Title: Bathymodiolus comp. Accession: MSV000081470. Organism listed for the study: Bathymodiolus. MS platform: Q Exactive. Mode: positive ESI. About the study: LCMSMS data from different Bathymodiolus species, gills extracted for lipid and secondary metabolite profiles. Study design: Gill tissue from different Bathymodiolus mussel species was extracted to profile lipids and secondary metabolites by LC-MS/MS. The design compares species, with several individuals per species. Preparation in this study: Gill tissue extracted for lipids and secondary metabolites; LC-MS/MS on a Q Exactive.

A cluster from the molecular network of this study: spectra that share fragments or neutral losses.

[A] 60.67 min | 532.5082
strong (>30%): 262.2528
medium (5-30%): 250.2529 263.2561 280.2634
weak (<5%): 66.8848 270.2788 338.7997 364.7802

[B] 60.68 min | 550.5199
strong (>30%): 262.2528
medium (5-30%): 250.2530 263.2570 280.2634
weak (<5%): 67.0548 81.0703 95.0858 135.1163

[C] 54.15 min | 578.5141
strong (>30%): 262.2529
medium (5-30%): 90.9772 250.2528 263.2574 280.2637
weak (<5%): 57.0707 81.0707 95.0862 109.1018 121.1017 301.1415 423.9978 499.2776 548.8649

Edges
B = A +H2O (18.0117)
C = B +CO (27.9942)

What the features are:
B: Likely formula C35H67NO3 ([M+H]+, ion C35H68NO3+). Likely class: Fatty Acyls. Confidence 0.99.
A: Likely formula C35H67NO3 ([M+H-H2O]+, ion C35H66NO2+).
C: Likely formula C36H67NO4 ([M+H]+, ion C36H68NO4+).
